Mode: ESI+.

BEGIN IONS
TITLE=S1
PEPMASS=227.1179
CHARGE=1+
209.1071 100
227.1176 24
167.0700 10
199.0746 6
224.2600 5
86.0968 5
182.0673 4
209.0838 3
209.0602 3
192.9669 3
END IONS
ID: Composition C14H15N2O+; not identified further. Confidence 1.00. RT 2.2 min.
Assigned peaks: 227.1176 precursor; 209.1071 C14H13N2+ loss of H2O

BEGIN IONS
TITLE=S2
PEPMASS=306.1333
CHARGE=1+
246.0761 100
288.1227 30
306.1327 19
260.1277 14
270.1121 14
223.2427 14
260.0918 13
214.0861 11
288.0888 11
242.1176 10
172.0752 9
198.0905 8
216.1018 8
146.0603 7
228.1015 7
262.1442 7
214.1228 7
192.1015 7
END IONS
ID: C16H20NO5+; most likely C16H19NO5 as [M+H]+. No structure assigned. Confidence 0.90. RT 2.4 min.
Assigned peaks: 306.1327 precursor; 270.1121 C16H16NO3+ loss of 2 H2O; 262.1442 C15H20NO3+ loss of CO2; 260.0918 C14H14NO4+ loss of C2H6O; 246.0761 C13H12NO4+ loss of C3H8O; 242.1176 C15H16NO2+ loss of CH2O2 + H2O; 228.1015 C14H14NO2+ loss of C2H6O3; 216.1018 C13H14NO2+ loss of C3H6O3; 214.1228 C14H16NO+ loss of C2H4O4; 214.0861 C13H12NO2+ loss of C3H8O3; 192.1015 C11H14NO2+; 172.0752 C11H10NO+; 146.0603 C9H8NO+

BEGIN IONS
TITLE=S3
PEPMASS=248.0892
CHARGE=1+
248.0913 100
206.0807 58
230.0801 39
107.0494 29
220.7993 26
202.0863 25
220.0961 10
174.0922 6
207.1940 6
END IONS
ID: Composition C11H15NNaO4+; not identified further. This ion alone may not settle the call. Confidence 0.96. RT 2.5 min.
Assigned peaks: 248.0913 precursor; 230.0801 C11H13NNaO3+ loss of H2O; 206.0807 C11H12NO3+ loss of H3NaO; 174.0922 C11H12NO+ loss of H3NaO3; 107.0494 C7H7O+

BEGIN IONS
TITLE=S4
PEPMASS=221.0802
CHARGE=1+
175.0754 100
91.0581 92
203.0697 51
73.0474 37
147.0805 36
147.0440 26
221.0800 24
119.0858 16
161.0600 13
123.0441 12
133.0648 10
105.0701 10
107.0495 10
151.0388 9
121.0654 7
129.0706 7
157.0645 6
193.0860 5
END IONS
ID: Composition C12H13O4+; not identified further. Confidence 0.92. RT 2.5 min.
Assigned peaks: 221.0800 precursor; 193.0860 C11H13O3+ loss of CO; 175.0754 C11H11O2+ loss of CH2O2; 161.0600 C10H9O2+ loss of C2H4O2; 157.0645 C11H9O+ loss of CH2O2 + H2O; 151.0388 C8H7O3+ loss of C4H6O; 147.0805 C10H11O+ loss of C2H2O3; 147.0440 C9H7O2+ loss of C3H6O2; 133.0648 C9H9O+ loss of C3H4O3; 129.0706 C10H9+ loss of C2H4O4; 123.0441 C7H7O2+ loss of C5H6O2; 121.0654 C8H9O+; 119.0858 C9H11+; 107.0495 C7H7O+; 105.0701 C8H9+

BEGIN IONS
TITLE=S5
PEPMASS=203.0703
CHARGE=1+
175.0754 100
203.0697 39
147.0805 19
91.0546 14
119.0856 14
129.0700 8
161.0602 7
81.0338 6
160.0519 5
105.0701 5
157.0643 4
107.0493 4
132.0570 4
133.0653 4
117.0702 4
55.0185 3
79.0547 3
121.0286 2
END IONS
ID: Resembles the [M+H]+ spectrum of 4-Methylcoumarin (Cc1cc(=O)oc2ccccc12, m/z 161.0597); the precursor differs by +C2H2O. 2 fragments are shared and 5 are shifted. Ion C12H11O3+, neutral C12H10O3. The scaffold is a hypothesis. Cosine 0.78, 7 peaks. Co-elutes with S4, which gives this ion as a fragment: possibly formed in the source. RT 2.5 min.
Assigned peaks: 203.0697 precursor; 175.0754 C11H11O2+ loss of CO; 161.0602 C10H9O2+ loss of C2H2O; 147.0805 C10H11O+ loss of C2O2; 133.0653 C9H9O+ loss of C3H2O2; 105.0701 C8H9+ loss of C4H2O3; 91.0546 C7H7+; 79.0547 C6H7+

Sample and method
Organisms in the study include: Botrytis cinerea, Bacillus subtilis
Instrument: Q Exactive HF
Study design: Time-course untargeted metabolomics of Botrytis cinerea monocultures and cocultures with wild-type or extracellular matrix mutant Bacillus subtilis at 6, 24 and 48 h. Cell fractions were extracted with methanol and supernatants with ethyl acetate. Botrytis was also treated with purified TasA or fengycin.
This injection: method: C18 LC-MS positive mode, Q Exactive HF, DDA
Title: Botrytis-Bacillus - Interaction
